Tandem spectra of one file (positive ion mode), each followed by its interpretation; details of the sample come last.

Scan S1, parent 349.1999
85.065 <23> C5H9O+
93.070 <14> C7H9+
95.085 <12> C7H11+
99.044 <33> C5H7O2+
107.085 <11> C8H11+
109.065 <18> C7H9O+
121.101 <11>
123.082 <14>
125.060 <12> C7H9O2+
135.080 <15>
165.091 <16> C10H13O2+
183.101 <19> C10H15O3+
209.120 <12>
349.204 <100> precursor
Annotation: Ion formula C20H29O5+; adduct and structure open. (p = 0.99). RT = 3.1 min

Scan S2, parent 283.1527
93.070 <29> C7H9+
99.044 <96> C5H7O2+
107.049 <53> C7H7O+
109.065 <21> C7H9O+
123.080 <24>
137.096 <19> C9H13O+
163.111 <27> C11H15O+
183.102 <25> C10H15O3+
205.122 <26> C13H17O2+ (loss of C2H6O3)
227.127 <24> C12H19O4+ (loss of C3H4O)
247.132 <37> C15H19O3+ (loss of 2 H2O)
265.142 <100> C15H21O4+ (loss of H2O)
266.146 <22>
283.156 <26> precursor
Annotation: Ion formula C15H23O5+; adduct and structure open. (p = 1.00). RT = 3.1 min

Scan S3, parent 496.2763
83.086 <37> C6H11+
97.102 <35> C7H13+
107.085 <40> C8H11+
125.096 <83>
135.080 <34>
153.091 <41>
167.107 <36> C10H15O2+
175.096 <43> C8H15O4+
189.112 <65> C9H17O4+
213.112 <75> C11H17O4+
227.127 <76> C12H19O4+
231.122 <51> C11H19O5+
245.142 <49>
461.238 <100> C22H37O10+ (loss of H2O + NH3)
Annotation: Ion formula C22H42NO11+; adduct and structure open. (p = 0.99). RT = 3.3 min

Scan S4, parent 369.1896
55.055 <35> C4H7+
69.070 <20> C5H9+
79.054 <19> C6H7+
81.070 <22> C6H9+
83.086 <100> C6H11+
97.101 <53> C7H13+
99.044 <22> C5H7O2+
107.085 <29> C8H11+
111.080 <57> C7H11O+
125.096 <62>
139.075 <18> C8H11O2+
157.086 <20> C8H13O3+
175.097 <60> C8H15O4+
189.112 <26> C9H17O4+
Annotation: Ion formula C19H29O7+; adduct and structure open. This ion alone may not settle the call. (p = 0.91). RT = 3.4 min

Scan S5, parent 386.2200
81.070 <41> C6H9+
95.085 <37> C7H11+
99.044 <100> C5H7O2+
107.085 <38> C8H11+
123.080 <55>
125.060 <43> C7H9O2+
125.098 <42>
153.093 <44>
165.091 <54> C10H13O2+
167.070 <40> C9H11O3+
183.101 <68> C10H15O3+
209.117 <43> C12H17O3+
211.132 <38> C12H19O3+
351.185 <41>
Annotation: Likely formula C19H28O7 ([M+NH4]+, ion C19H32NO7+). (p = 0.92). RT = 3.3 min

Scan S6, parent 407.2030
95.049 <4> C6H7O+
95.086 <5> C7H11+
97.065 <4> C6H9O+
99.044 <7> C5H7O2+
107.085 <4> C8H11+
109.065 <5> C7H9O+
123.080 <6>
125.096 <7>
135.080 <4>
151.075 <4> C9H11O2+
165.091 <5> C10H13O2+
251.125 <9> C12H20NaO4+
389.193 <7> C20H30NaO6+ (loss of H2O)
407.203 <100> precursor
Annotation: Likely formula C20H32O7 ([M+Na]+, ion C20H32NaO7+). (p = 0.92). RT = 3.3 min

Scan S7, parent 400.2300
81.070 <23> C6H9+
93.070 <22> C7H9+
95.085 <26> C7H11+
99.044 <100> C5H7O2+
109.065 <23> C7H9O+
123.080 <39>
125.096 <28>
137.096 <23> C9H13O+
165.091 <45> C10H13O2+
167.107 <26> C10H15O2+
183.102 <59> C10H15O3+
209.117 <29> C12H17O3+
347.185 <75> C20H27O5+ (loss of 2 H2O + NH3)
365.195 <64> C20H29O6+ (loss of H2O + NH3)
Annotation: Likely formula C20H30O7 ([M+NH4]+, ion C20H34NO7+). (p = 0.92). RT = 3.5 min

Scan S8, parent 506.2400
107.049 <9> C7H7O+
107.086 <10> C8H11+
109.065 <10> C7H9O+
125.096 <20>
137.060 <12> C8H9O2+
153.091 <10>
189.115 <16>
213.115 <20>
227.127 <36> C12H19O4+
231.126 <10>
245.137 <20> C12H21O5+
309.147 <100> C20H21O3+
310.150 <25>
473.248 <11>
Annotation: Ion formula C26H36NO9+; adduct and structure open. (p = 0.97). RT = 3.5 min

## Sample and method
Species: Homo sapiens
Mass spectrometer: Q Exactive
Preparation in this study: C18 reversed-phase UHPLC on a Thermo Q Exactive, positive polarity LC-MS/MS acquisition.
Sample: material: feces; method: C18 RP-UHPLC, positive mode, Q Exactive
Dataset: ONR HumanStudy
